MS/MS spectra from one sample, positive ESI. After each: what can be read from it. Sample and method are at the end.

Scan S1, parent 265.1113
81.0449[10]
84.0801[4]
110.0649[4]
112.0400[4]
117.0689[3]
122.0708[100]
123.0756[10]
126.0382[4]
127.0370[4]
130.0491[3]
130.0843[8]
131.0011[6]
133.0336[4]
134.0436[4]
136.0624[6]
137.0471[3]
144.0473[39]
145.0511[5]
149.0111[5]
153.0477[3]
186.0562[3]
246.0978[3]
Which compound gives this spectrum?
Ion formula C12H17N4OS+; adduct and structure open. Likely class: Diazines. Confidence 0.99. Retention 0.3 min.
Peak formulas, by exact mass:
- 81.0449: C4H5N2+
- 122.0708: C6H8N3+
- 144.0473: C6H10NOS+

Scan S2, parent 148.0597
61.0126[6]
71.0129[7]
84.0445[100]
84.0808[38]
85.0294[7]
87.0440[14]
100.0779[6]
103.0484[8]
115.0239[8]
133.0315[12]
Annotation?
C5H9NO4, seen as [M+H]+; assigned to glutamic acid, NC(CCC(=O)O)C(=O)O. Likely class: Carboxylic acids and derivatives. Confidence 0.94. Retention 0.3 min.
Chance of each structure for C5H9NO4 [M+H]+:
- glutamic acid, NC(CCC(=O)O)C(=O)O (0.94)
- something else (0.06)
Peak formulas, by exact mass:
- 71.0129: C3H3O2+ loss of C2H7NO2
- 84.0445: C4H6NO+ loss of CH2O2 + H2O
- 85.0294: C4H5O2+ loss of CH5NO2
- 87.0440: C4H7O2+ loss of CH3NO2

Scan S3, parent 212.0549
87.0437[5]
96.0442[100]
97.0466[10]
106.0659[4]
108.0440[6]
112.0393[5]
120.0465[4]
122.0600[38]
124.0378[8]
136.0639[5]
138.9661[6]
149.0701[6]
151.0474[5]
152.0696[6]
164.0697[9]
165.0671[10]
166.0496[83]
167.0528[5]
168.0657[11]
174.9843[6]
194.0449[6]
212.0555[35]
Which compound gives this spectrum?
Likely formula C9H9NO5 ([M+H]+, ion C9H10NO5+). Confidence 0.82. Retention 0.3 min.
Chance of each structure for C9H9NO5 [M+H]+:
- O=C(O)CC(C(=O)O)n1ccc(=O)cc1 (in silico) (0.14)
- something else (0.86)
Peak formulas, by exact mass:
- 87.0437: C4H7O2+
- 96.0442: C5H6NO+
- 106.0659: C7H8N+
- 108.0440: C6H6NO+
- 112.0393: C5H6NO2+
- 122.0600: C7H8NO+ loss of C2H2O4
- 124.0378: C6H6NO2+ loss of C3H4O3
- 166.0496: C8H8NO3+ loss of CH2O2
- 168.0657: C8H10NO3+ loss of CO2
- 194.0449: C9H8NO4+ loss of H2O
- 212.0555: C9H10NO5+ precursor

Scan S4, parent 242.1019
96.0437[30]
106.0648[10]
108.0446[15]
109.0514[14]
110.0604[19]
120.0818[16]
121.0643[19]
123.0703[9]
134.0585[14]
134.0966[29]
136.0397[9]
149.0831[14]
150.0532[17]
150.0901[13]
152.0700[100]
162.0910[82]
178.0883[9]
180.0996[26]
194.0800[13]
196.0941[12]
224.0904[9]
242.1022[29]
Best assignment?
Likely formula C11H15NO5 ([M+H]+, ion C11H16NO5+). Confidence 0.82. Retention 0.3 min.
Peak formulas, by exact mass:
- 96.0437: C5H6NO+
- 106.0648: C7H8N+
- 108.0446: C6H6NO+
- 110.0604: C6H8NO+
- 120.0818: C8H10N+
- 121.0643: C8H9O+
- 134.0585: C8H8NO+
- 134.0966: C9H12N+
- 136.0397: C7H6NO2+
- 150.0532: C8H8NO2+ loss of C3H8O3
- 150.0901: C9H12NO+ loss of C2H4O4
- 152.0700: C8H10NO2+ loss of C3H6O3
- 162.0910: C10H12NO+ loss of CH4O4
- 180.0996: C10H14NO2+ loss of CH2O3
- 194.0800: C10H12NO3+ loss of CH4O2
- 196.0941: C10H14NO3+ loss of CH2O2
- 224.0904: C11H14NO4+ loss of H2O
- 242.1022: C11H16NO5+ precursor

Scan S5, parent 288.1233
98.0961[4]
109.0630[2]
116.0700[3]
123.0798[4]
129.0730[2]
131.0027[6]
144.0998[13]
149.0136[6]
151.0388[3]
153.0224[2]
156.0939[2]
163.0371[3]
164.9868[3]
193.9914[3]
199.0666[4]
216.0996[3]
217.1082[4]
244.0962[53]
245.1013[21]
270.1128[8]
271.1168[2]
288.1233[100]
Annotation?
Tentative composition C16H18NO4+. Confidence 0.68. Retention 1.1 min.
Peak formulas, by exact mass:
- 98.0961: C6H12N+
- 109.0630: C7H9O+
- 116.0700: C5H10NO2+
- 151.0388: C8H7O3+
- 163.0371: C9H7O3+
- 216.0996: C13H14NO2+ loss of C3H4O2
- 244.0962: C14H14NO3+ loss of C2H4O
- 270.1128: C16H16NO3+ loss of H2O
- 288.1233: C16H18NO4+ precursor

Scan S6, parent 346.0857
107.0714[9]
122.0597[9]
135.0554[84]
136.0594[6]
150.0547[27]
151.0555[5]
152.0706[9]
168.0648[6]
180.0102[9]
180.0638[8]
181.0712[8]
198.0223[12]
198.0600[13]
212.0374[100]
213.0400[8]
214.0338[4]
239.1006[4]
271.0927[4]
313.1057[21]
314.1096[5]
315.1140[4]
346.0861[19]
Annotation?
Likely formula C16H15N3O4S ([M+H]+, ion C16H16N3O4S+). Likely class: Benzimidazoles. Confidence 0.97. Retention 2.7 min.
Chance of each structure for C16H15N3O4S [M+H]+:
- COc1c(C(=O)O)cnc(CSc2nc3ccc(O)cc3[nH]2)c1C (in silico) (0.19)
- something else (0.81)
Peak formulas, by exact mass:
- 122.0597: C7H8NO+
- 135.0554: C7H7N2O+
- 150.0547: C8H8NO2+
- 152.0706: C8H10NO2+
- 168.0648: C8H10NO3+
- 180.0102: C8H6NO2S+
- 180.0638: C9H10NO3+
- 198.0223: C8H8NO3S+
- 212.0374: C9H10NO3S+
- 346.0861: C16H16N3O4S+ precursor

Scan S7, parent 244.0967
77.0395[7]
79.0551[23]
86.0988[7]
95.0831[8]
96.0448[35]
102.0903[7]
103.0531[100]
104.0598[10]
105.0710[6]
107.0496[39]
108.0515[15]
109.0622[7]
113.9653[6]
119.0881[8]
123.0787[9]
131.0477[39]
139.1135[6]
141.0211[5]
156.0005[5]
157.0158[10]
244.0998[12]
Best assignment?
Ion formula C14H14NO3+; adduct and structure open. Confidence 0.94. Retention 2.8 min.
Chance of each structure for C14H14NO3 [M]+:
- 2-(3-hydroxypyridin-1-ium-1-yl)-3-phenylpropanoate, O=C(O)C(Cc1ccccc1)[n+]1cccc(O)c1 (0.30)
- something else (0.70)
Peak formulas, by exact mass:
- 77.0395: C6H5+
- 79.0551: C6H7+
- 96.0448: C5H6NO+
- 103.0531: C8H7+
- 105.0710: C8H9+
- 107.0496: C7H7O+
- 131.0477: C9H7O+

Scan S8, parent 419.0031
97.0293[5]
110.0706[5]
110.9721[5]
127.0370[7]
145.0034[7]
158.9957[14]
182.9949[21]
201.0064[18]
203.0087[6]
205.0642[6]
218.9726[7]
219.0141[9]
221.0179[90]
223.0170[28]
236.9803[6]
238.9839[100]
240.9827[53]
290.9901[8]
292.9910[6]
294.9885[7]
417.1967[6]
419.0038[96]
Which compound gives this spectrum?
C12H19Cl3O8, [M+Na]+: Sucralose or an isomer (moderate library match). OCC1OC(OC2(CCl)OC(CCl)C(O)C2O)C(O)C(O)C1Cl. Class: Organooxygen compounds. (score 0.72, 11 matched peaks). Retention 3.0 min.
Peak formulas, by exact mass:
- 97.0293: C5H5O2+
- 419.0038: C12H19Cl3NaO8+ precursor

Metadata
Sample origin: Homo sapiens
Mass spectrometer: maXis
Extract: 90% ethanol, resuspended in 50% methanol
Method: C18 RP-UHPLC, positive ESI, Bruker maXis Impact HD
Material: feces (swab extract)
Study: feeding study
Repository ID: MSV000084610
